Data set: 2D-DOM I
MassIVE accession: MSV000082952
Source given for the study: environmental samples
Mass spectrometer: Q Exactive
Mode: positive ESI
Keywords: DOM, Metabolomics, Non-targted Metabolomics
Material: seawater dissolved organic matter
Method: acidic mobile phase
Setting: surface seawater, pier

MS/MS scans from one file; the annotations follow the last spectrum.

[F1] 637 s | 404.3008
81.0706 -> 23 | 83.0499 -> 129 "C5H7O+" | 83.0862 -> 52 "C6H11+" | 95.0861 -> 41 "C7H11+" | 97.0654 -> 111 "C6H9O+" | 97.1018 -> 32 | 101.0602 -> 202 "C5H9O2+" | 107.0860 -> 25 | 109.1015 -> 37 | 111.0445 -> 763 "C6H7O2+" | 111.0810 -> 48 "C7H11O+" | 115.0758 -> 532 "C6H11O2+" | 121.1017 -> 37 | 129.0549 -> 726 "C6H9O3+" | 135.1170 -> 44 "C10H15+" | 143.0704 -> 580 "C7H11O3+" | 147.0653 -> 170 "C6H11O4+" | 157.0863 -> 25 | 161.0810 -> 1000 "C7H13O4+" | 175.0974 -> 32 | 189.1125 -> 59 "C9H17O4+" | 191.1797 -> 96 "C14H23+" | 209.1904 -> 115 "C14H25O+ loss of C7H17NO5" | 227.2006 -> 82 "C14H27O2+ loss of C7H15NO4" | 241.2168 -> 53 "C15H29O2+ loss of C6H13NO4" | 277.2161 -> 25 | 337.2332 -> 51 | 355.2473 -> 31 | 363.2113 -> 26 | 369.2625 -> 32 | 387.2751 -> 33
[F2] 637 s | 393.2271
85.1018 -> 26 | 115.0758 -> 102 "C6H11O2+" | 149.0236 -> 1000 "C8H5O3+" | 167.0340 -> 73 "C8H7O4+"
[F3] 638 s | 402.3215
81.0706 -> 422 "C6H9+" | 83.0861 -> 105 "C6H11+" | 91.0548 -> 46 "C7H7+" | 93.0703 -> 79 "C7H9+" | 95.0862 -> 429 "C7H11+" | 97.1016 -> 161 "C7H13+" | 107.0862 -> 69 "C8H11+" | 109.1016 -> 331 "C8H13+" | 111.0810 -> 61 "C7H11O+" | 121.1013 -> 133 "C9H13+" | 123.1172 -> 194 "C9H15+" | 131.0858 -> 57 "C10H11+" | 133.1016 -> 67 "C10H13+" | 135.1171 -> 135 "C10H15+" | 137.1327 -> 114 "C10H17+" | 147.1173 -> 85 "C11H15+" | 149.1328 -> 90 "C11H17+" | 161.1326 -> 93 "C12H17+" | 175.1489 -> 106 "C13H19+" | 189.1647 -> 102 "C14H21+" | 193.1589 -> 99 "C13H21O+" | 207.1750 -> 65 "C14H23O+ loss of C8H21NO4" | 225.1852 -> 68 "C14H25O2+ loss of C8H19NO3" | 239.2004 -> 51 "C15H27O2+ loss of C7H17NO3" | 271.2428 -> 100 "C20H31+ loss of C2H13NO5" | 289.2529 -> 339 "C20H33O+ loss of C2H11NO4" | 291.2681 -> 91 "C20H35O+ loss of C2H9NO4" | 299.2369 -> 109 "C21H31O+ loss of CH13NO4" | 307.2634 -> 216 "C20H35O2+ loss of C2H9NO3" | 317.2477 -> 619 "C21H33O2+ loss of CH11NO3" | 321.2788 -> 381 "C21H37O2+ loss of CH7NO3" | 335.2582 -> 1000 "C21H35O3+ loss of CH9NO2" | 349.2751 -> 66 "C22H37O3+ loss of 2 H2O + NH3" | 353.2685 -> 88 "C21H37O4+ loss of CH7NO" | 367.2845 -> 314 "C22H39O4+ loss of H2O + NH3" | 385.2952 -> 57 "C22H41O5+ loss of NH3"
[F4] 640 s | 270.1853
172.1124 -> 40 | 186.1287 -> 25 | 212.1437 -> 92 "C15H18N+ loss of C3H6O" | 214.1593 -> 1000 "C15H20N+ loss of C3H4O" | 242.1178 -> 35 | 252.1756 -> 63 "C18H22N+ loss of H2O" | 255.1258 -> 53 | 270.1867 -> 566 "precursor"
[F5] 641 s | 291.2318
81.0706 -> 85 "C6H9+" | 85.0655 -> 1000 "C5H9O+" | 93.0705 -> 105 "C7H9+ loss of C12H22O2" | 95.0862 -> 172 "C7H11+ loss of C12H20O2" | 99.0809 -> 76 "C6H11O+ loss of C13H20O" | 105.0704 -> 95 "C8H9+ loss of C11H22O2" | 107.0861 -> 164 "C8H11+ loss of C11H20O2" | 109.1017 -> 280 "C8H13+ loss of C11H18O2" | 113.0602 -> 161 "C6H9O2+ loss of C13H22" | 119.0858 -> 79 "C9H11+ loss of C10H20O2" | 121.1016 -> 114 "C9H13+ loss of C10H18O2" | 123.1171 -> 80 "C9H15+ loss of C10H16O2" | 131.0858 -> 88 "C10H11+ loss of C9H20O2" | 133.1014 -> 124 "C10H13+ loss of C9H18O2" | 135.1171 -> 232 "C10H15+ loss of C9H16O2" | 139.1119 -> 82 "C9H15O+ loss of C10H16O" | 143.0857 -> 73 "C11H11+ loss of C8H20O2" | 145.1015 -> 93 "C11H13+ loss of C8H18O2" | 147.1169 -> 137 "C11H15+ loss of C8H16O2" | 149.1326 -> 129 "C11H17+ loss of C8H14O2" | 157.1010 -> 63 "C12H13+ loss of C7H18O2" | 159.1168 -> 110 "C12H15+ loss of C7H16O2" | 161.1326 -> 85 "C12H17+ loss of C7H14O2" | 171.1170 -> 138 | 173.1329 -> 116 "C13H17+ loss of C6H14O2" | 175.1486 -> 94 "C13H19+ loss of C6H12O2" | 185.1331 -> 90 | 189.1644 -> 77 "C14H21+ loss of C5H10O2" | 199.1483 -> 375 | 213.1643 -> 95 "C16H21+ loss of C3H10O2" | 215.1798 -> 170 "C16H23+ loss of C3H8O2" | 229.1953 -> 212 "C17H25+ loss of C2H6O2" | 231.2109 -> 244 "C17H27+ loss of C2H4O2" | 245.2271 -> 83 "C18H29+ loss of CH2O2" | 255.2109 -> 878 "C19H27+ loss of 2 H2O" | 273.2215 -> 968 "C19H29O+ loss of H2O"
[F6] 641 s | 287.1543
180.0810 -> 1000 "C13H10N+ loss of C7H9N" | 181.0888 -> 602 "C13H11N+•" | 195.0916 -> 35 | 269.1901 -> 28 | 287.1545 -> 224 "precursor"
[F7] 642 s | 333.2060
129.0703 -> 253 "C10H9+" | 143.0858 -> 290 "C11H11+ loss of C9H18O4" | 157.0657 -> 25 | 157.1015 -> 208 "C12H13+ loss of C8H16O4" | 171.0809 -> 113 "C12H11O+ loss of C8H18O3" | 171.1171 -> 459 "C13H15+ loss of C7H14O4" | 181.1016 -> 69 "C14H13+ loss of C6H16O4" | 199.1122 -> 1000 "C14H15O+ loss of C6H14O3" | 209.0967 -> 59 | 227.1070 -> 887 | 231.1384 -> 26 | 259.1333 -> 59 "C16H19O3+ loss of C4H10O" | 273.1848 -> 23 | 301.1799 -> 20
[F8] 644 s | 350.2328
87.0448 -> 24 | 89.0605 -> 30 | 103.0396 -> 32 | 129.0703 -> 418 "C10H9+" | 143.0858 -> 206 "C11H11+" | 149.0239 -> 45 "C8H5O3+" | 150.0270 -> 34 | 157.0654 -> 60 "C11H9O+ loss of C9H23NO3" | 157.1009 -> 40 | 165.0761 -> 20 | 171.0807 -> 36 | 171.1171 -> 1000 "C13H15+ loss of C7H17NO4" | 181.1012 -> 124 "C14H13+ loss of C6H19NO4" | 185.1539 -> 227 "C11H21O2+ loss of C9H11NO2" | 199.1122 -> 469 | 209.0966 -> 235 | 227.1069 -> 777 | 227.2008 -> 65 "C14H27O2+ loss of C6H5NO2" | 231.1386 -> 144 "C15H19O2+ loss of C5H13NO2" | 245.1184 -> 38 | 259.1336 -> 32 | 273.1364 -> 53 | 273.1852 -> 434 "C18H25O2+ loss of C2H7NO2" | 283.1693 -> 50 "C19H23O2+ loss of CH9NO2" | 301.1799 -> 65 "C19H25O3+ loss of CH7NO" | 305.2489 -> 38 | 333.2069 -> 44 "C20H29O4+ loss of NH3"
[F9] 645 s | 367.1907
91.0549 -> 134 "C7H7+" | 95.0861 -> 21 | 105.0703 -> 23 | 129.0700 -> 33 | 177.1275 -> 26 | 204.0938 -> 79 | 205.1023 -> 37 | 219.1172 -> 1000 "C17H15+ loss of C6H12O4" | 229.1018 -> 58 | 233.0590 -> 35 | 247.1123 -> 104 "C18H15O+ loss of C5H12O3" | 275.1070 -> 22 | 335.2585 -> 27
[F10] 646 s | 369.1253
81.0705 -> 10 "C6H9+" | 91.0549 -> 69 "C7H7+" | 95.0861 -> 14 "C7H11+" | 105.0705 -> 14 "C8H9+" | 107.0498 -> 13 "C7H7O+" | 109.0654 -> 17 "C7H9O+" | 109.1015 -> 9 "C8H13+" | 121.1013 -> 8 "C9H13+" | 123.1175 -> 5 | 131.0857 -> 18 "C10H11+" | 143.0861 -> 18 "C11H11+" | 153.0700 -> 13 "C12H9+" | 165.0701 -> 58 "C13H9+" | 166.0780 -> 136 "C13H10+•" | 179.0850 -> 14 "C14H11+ loss of C7H11O4P" | 181.1017 -> 33 "C14H13+ loss of C7H9O4P" | 189.0312 -> 13 "C7H10O4P+ loss of C14H12" | 197.0959 -> 7 "C14H13O+ loss of C7H9O3P" | 199.1122 -> 11 "C14H15O+ loss of C7H7O3P" | 221.1328 -> 23 "C17H17+ loss of C4H5O4P" | 241.1017 -> 8 "C19H13+ loss of C2H9O4P" | 243.0571 -> 15 | 249.1281 -> 10 "C18H17O+ loss of C3H5O3P" | 256.1252 -> 33 "C20H16+•" | 261.0677 -> 131 "C14H14O3P+ loss of C7H8O" | 279.0786 -> 38 "C14H16O4P+ loss of C7H6" | 324.3263 -> 67 | 327.0792 -> 8 "C18H16O4P+ loss of C3H6" | 328.2329 -> 24 | 333.2789 -> 17 | 351.2897 -> 6 | 369.1255 -> 1000 "precursor"
[F11] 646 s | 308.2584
85.0655 -> 1000 "C5H9O+" | 95.0861 -> 28 | 107.0859 -> 24 | 109.1016 -> 35 | 113.0602 -> 549 "C6H9O2+ loss of C13H25N" | 131.0856 -> 23 | 133.1016 -> 22 | 135.1171 -> 34 | 143.0857 -> 25 | 147.1171 -> 33 | 149.1328 -> 28 | 159.1169 -> 30 | 171.1170 -> 36 | 173.1328 -> 36 | 185.1332 -> 25 | 199.1484 -> 203 | 213.1638 -> 36 | 215.1798 -> 92 "C16H23+ loss of C3H11NO2" | 229.1961 -> 26 | 231.2113 -> 70 "C17H27+ loss of C2H7NO2" | 255.2110 -> 608 "C19H27+ loss of 2 H2O + NH3" | 273.2215 -> 434 "C19H29O+ loss of H2O + NH3" | 291.2320 -> 147 "C19H31O2+ loss of NH3"
[F12] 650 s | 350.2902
85.1019 -> 518 "C6H13+" | 87.0448 -> 492 "C4H7O2+" | 89.0603 -> 582 | 99.1173 -> 48 "C7H15+" | 103.0395 -> 1000 "C4H7O3+" | 103.0759 -> 948 "C5H11O2+" | 107.0709 -> 624 "C4H11O3+" | 109.1022 -> 42 "C8H13+" | 113.1330 -> 43 "C8H17+" | 119.0709 -> 392 "C5H11O3+" | 131.1068 -> 116 "C7H15O2+" | 133.0865 -> 89 | 147.0655 -> 261 "C6H11O4+" | 151.0967 -> 609 "C6H15O4+ loss of C12H25NO" | 165.0762 -> 209 "C6H13O5+ loss of C12H27N" | 185.0974 -> 80 | 185.1538 -> 953 "C11H21O2+ loss of C7H19NO3" | 227.1068 -> 143 | 227.2008 -> 109 | 273.1295 -> 53 | 287.2337 -> 72 | 304.2691 -> 48 | 305.2484 -> 76 | 309.2266 -> 119 | 332.2663 -> 112 | 333.2664 -> 45 | 333.3006 -> 155 | 350.2852 -> 350
[F13] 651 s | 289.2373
81.0707 -> 61 "C6H9+" | 83.0862 -> 61 "C6H11+" | 85.0660 -> 24 | 85.1019 -> 1000 "C6H13+" | 89.0606 -> 211 | 93.0707 -> 46 "C7H9+ loss of C9H24O4" | 94.0920 -> 24 | 95.0859 -> 50 "C7H11+ loss of C9H22O4" | 99.1176 -> 56 "C7H15+ loss of C9H18O4" | 107.0708 -> 233 "C4H11O3+ loss of C12H22O" | 107.0861 -> 57 "C8H11+ loss of C8H22O4" | 109.1019 -> 69 "C8H13+ loss of C8H20O4" | 119.0856 -> 55 "C9H11+ loss of C7H22O4" | 121.1013 -> 46 "C9H13+ loss of C7H20O4" | 123.1170 -> 63 "C9H15+ loss of C7H18O4" | 131.0862 -> 30 | 133.1018 -> 54 "C10H13+ loss of C6H20O4" | 135.1172 -> 47 "C10H15+ loss of C6H18O4" | 145.1010 -> 53 "C11H13+ loss of C5H20O4" | 147.1171 -> 64 "C11H15+ loss of C5H18O4" | 149.1330 -> 47 "C11H17+ loss of C5H16O4" | 161.1338 -> 37 | 163.1486 -> 33 | 171.1383 -> 392 "C10H19O2+ loss of C6H14O2" | 173.1332 -> 64 "C13H17+ loss of C3H16O4" | 183.1177 -> 36 | 197.1329 -> 38 | 201.1635 -> 32 | 233.1546 -> 41 | 243.2112 -> 48 | 253.1958 -> 45 | 271.2060 -> 227 | 271.2409 -> 62
[F14] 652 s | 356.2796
95.0862 -> 20 | 109.1017 -> 54 "C8H13+" | 137.0966 -> 26 | 139.0758 -> 41 "C8H11O2+" | 149.1330 -> 44 "C11H17+" | 151.1485 -> 34 | 167.1431 -> 24 | 175.1120 -> 28 | 193.1588 -> 25 | 195.1383 -> 1000 "C12H19O2+ loss of C8H19NO2" | 237.1486 -> 22 | 255.1594 -> 892 "C14H23O4+ loss of C6H15N" | 315.2299 -> 142 | 339.2536 -> 25
[F15] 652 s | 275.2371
79.0551 -> 48 "C6H7+ loss of C13H24O" | 81.0706 -> 219 "C6H9+ loss of C13H22O" | 83.0862 -> 48 "C6H11+ loss of C13H20O" | 85.1020 -> 149 "C6H13+ loss of C13H18O" | 89.0604 -> 97 | 93.0706 -> 107 "C7H9+ loss of C12H22O" | 95.0861 -> 301 "C7H11+ loss of C12H20O" | 105.0706 -> 80 "C8H9+ loss of C11H22O" | 107.0708 -> 108 | 107.0859 -> 176 "C8H11+ loss of C11H20O" | 109.1017 -> 311 "C8H13+ loss of C11H18O" | 119.0858 -> 98 "C9H11+ loss of C10H20O" | 121.1015 -> 116 "C9H13+ loss of C10H18O" | 123.1172 -> 112 "C9H15+ loss of C10H16O" | 131.0858 -> 59 "C10H11+ loss of C9H20O" | 133.1012 -> 85 "C10H13+ loss of C9H18O" | 135.1170 -> 205 "C10H15+ loss of C9H16O" | 137.1325 -> 56 "C10H17+ loss of C9H14O" | 145.1015 -> 72 "C11H13+ loss of C8H18O" | 147.1164 -> 141 "C11H15+ loss of C8H16O" | 149.1329 -> 140 "C11H17+ loss of C8H14O" | 159.1172 -> 86 "C12H15+ loss of C7H16O" | 161.1323 -> 62 "C12H17+ loss of C7H14O" | 163.1483 -> 73 "C12H19+ loss of C7H12O" | 173.1333 -> 108 "C13H17+ loss of C6H14O" | 175.1486 -> 116 "C13H19+ loss of C6H12O" | 177.1640 -> 66 "C13H21+ loss of C6H10O" | 187.1486 -> 123 "C14H19+ loss of C5H12O" | 189.1644 -> 84 "C14H21+ loss of C5H10O" | 201.1640 -> 470 "C15H21+ loss of C4H10O" | 215.1797 -> 64 "C16H23+ loss of C3H8O" | 217.1952 -> 200 "C16H25+ loss of C3H6O" | 229.1953 -> 70 "C17H25+ loss of C2H6O" | 231.2106 -> 81 "C17H27+ loss of C2H4O" | 257.2267 -> 1000 "C19H29+ loss of H2O" | 275.2374 -> 778 "precursor"
[F16] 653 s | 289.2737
83.0862 -> 24 | 85.1019 -> 1000 "C6H13+" | 89.0604 -> 311 | 91.0549 -> 30 | 95.0497 -> 37 | 95.0862 -> 37 | 99.1176 -> 52 "C7H15+ loss of C10H22O3" | 107.0496 -> 40 | 107.0708 -> 309 "C4H11O3+ loss of C13H26" | 108.0533 -> 30 | 109.1018 -> 34 | 113.1332 -> 36 | 119.0860 -> 187 | 120.0892 -> 181 | 135.0809 -> 65 | 135.1173 -> 24 | 136.0843 -> 59 | 147.1173 -> 35 | 161.1337 -> 21 | 163.1481 -> 26 | 171.1381 -> 39 | 187.1480 -> 21 | 243.2127 -> 37 | 245.2276 -> 37 | 271.2064 -> 121 | 271.2418 -> 48
[F17] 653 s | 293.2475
81.0706 -> 118 "C6H9+" | 83.0862 -> 65 "C6H11+" | 85.0653 -> 31 | 93.0704 -> 61 "C7H9+" | 95.0861 -> 181 "C7H11+ loss of C12H22O2" | 105.0703 -> 50 "C8H9+ loss of C11H24O2" | 107.0859 -> 100 "C8H11+ loss of C11H22O2" | 109.1016 -> 203 "C8H13+ loss of C11H20O2" | 111.0809 -> 64 "C7H11O+ loss of C12H22O" | 119.0859 -> 76 "C9H11+ loss of C10H22O2" | 121.1015 -> 86 "C9H13+ loss of C10H20O2" | 123.1170 -> 84 "C9H15+ loss of C10H18O2" | 129.0912 -> 54 "C7H13O2+ loss of C12H20" | 133.1015 -> 95 "C10H13+ loss of C9H20O2" | 135.1170 -> 141 "C10H15+ loss of C9H18O2" | 137.1328 -> 46 "C10H17+ loss of C9H16O2" | 145.1013 -> 67 "C11H13+ loss of C8H20O2" | 147.1170 -> 84 "C11H15+ loss of C8H18O2" | 149.1326 -> 99 "C11H17+ loss of C8H16O2" | 151.1484 -> 26 | 159.1169 -> 54 "C12H15+ loss of C7H18O2" | 161.1326 -> 94 "C12H17+ loss of C7H16O2" | 163.1483 -> 93 "C12H19+ loss of C7H14O2" | 173.1326 -> 84 | 175.1483 -> 78 "C13H19+ loss of C6H14O2" | 177.1642 -> 67 "C13H21+ loss of C6H12O2" | 187.1482 -> 83 | 189.1641 -> 34 | 201.1640 -> 374 | 215.1796 -> 49 "C16H23+ loss of C3H10O2" | 217.1952 -> 155 "C16H25+ loss of C3H8O2" | 229.1952 -> 26 | 231.2112 -> 62 "C17H27+ loss of C2H6O2" | 257.2265 -> 1000 "C19H29+ loss of 2 H2O" | 275.2371 -> 615 "C19H31O+ loss of H2O" | 293.2463 -> 97 "precursor"
[F18] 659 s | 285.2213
81.0706 -> 76 "C6H9+" | 91.0549 -> 288 "C7H7+ loss of C13H22O" | 93.0707 -> 24 | 95.0862 -> 58 "C7H11+ loss of C13H18O" | 97.0654 -> 304 "C6H9O+ loss of C14H20" | 105.0704 -> 120 "C8H9+ loss of C12H20O" | 107.0862 -> 55 "C8H11+ loss of C12H18O" | 109.0651 -> 32 | 109.1018 -> 28 | 111.0811 -> 24 | 117.0703 -> 86 "C9H9+ loss of C11H20O" | 121.1017 -> 85 "C9H13+ loss of C11H16O" | 123.0810 -> 35 | 123.1173 -> 24 | 125.0965 -> 52 "C8H13O+ loss of C12H16" | 131.0858 -> 54 "C10H11+ loss of C10H18O" | 133.1015 -> 191 "C10H13+ loss of C10H16O" | 143.0859 -> 34 | 145.1014 -> 219 "C11H13+ loss of C9H16O" | 147.1172 -> 197 "C11H15+ loss of C9H14O" | 159.1171 -> 24 | 165.1277 -> 67 "C11H17O+ loss of C9H12" | 169.1015 -> 35 | 173.1330 -> 29 | 183.1174 -> 28 | 187.1484 -> 137 "C14H19+ loss of C6H10O" | 197.1329 -> 20 | 225.1643 -> 76 "C17H21+ loss of C3H8O" | 243.1747 -> 1000 "C17H23O+ loss of C3H6" | 267.2133 -> 56 | 285.2203 -> 447 "precursor"

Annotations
F1 (404.3008): C21H42NO6+; most likely C21H38O6 as [M+NH4]+. No structure assigned.
F2 (393.2271): C22H33O6+; most likely C22H32O6 as [M+H]+. No structure assigned.
F3 (402.3215): C22H44NO5+; most likely C22H40O5 as [M+NH4]+. No structure assigned.
F4 (270.1853): C18H24NO+; most likely C18H23NO as [M+H]+. No structure assigned.
F5 (291.2318): C19H31O2+; most likely C19H30O2 as [M+H]+. No structure assigned.
F6 (287.1543): C20H19N2+; most likely C20H18N2 as [M+H]+. No structure assigned.
F7 (333.2060): C20H29O4+; most likely C20H28O4 as [M+H]+. No structure assigned.
F8 (350.2328): C20H32NO4+; most likely C20H28O4 as [M+NH4]+. No structure assigned.
F9 (367.1907): Best ion formula, uncertain: C23H27O4+.
F10 (369.1253): C21H22O4P+; most likely C21H21O4P as [M+H]+. No structure assigned. Likely class: Organic phosphoric acids and derivatives.
Possible structures for C21H21O4P [M+H]+ (probability): Tris(4-methylphenyl) phosphate, Cc1ccc(OP(=O)(Oc2ccc(C)cc2)Oc2ccc(C)cc2)cc1 0.20; Tri-o-tolyl phosphate, Cc1ccccc1OP(=O)(Oc1ccccc1C)Oc1ccccc1C 0.16; Tri-m-Tolyl Phosphate, Cc1cccc(OP(=O)(Oc2cccc(C)c2)Oc2cccc(C)c2)c1 0.08; none of these 0.56
F11 (308.2584): Composition C19H34NO2+; not identified further.
F12 (350.2902): C18H40NO5+; most likely C18H36O5 as [M+NH4]+. No structure assigned.
F13 (289.2373): C16H33O4+; most likely C16H32O4 as [M+H]+. No structure assigned.
F14 (356.2796): C20H38NO4+; most likely C20H34O4 as [M+NH4]+. No structure assigned.
F15 (275.2371): Composition C19H31O+; not identified further. Possibly an in-source product of F17.
F16 (289.2737): C17H37O3+; most likely C17H36O3 as [M+H]+. No structure assigned.
F17 (293.2475): C19H33O2+; most likely C19H32O2 as [M+H]+. No structure assigned.
F18 (285.2213): Composition C20H29O+; not identified further.
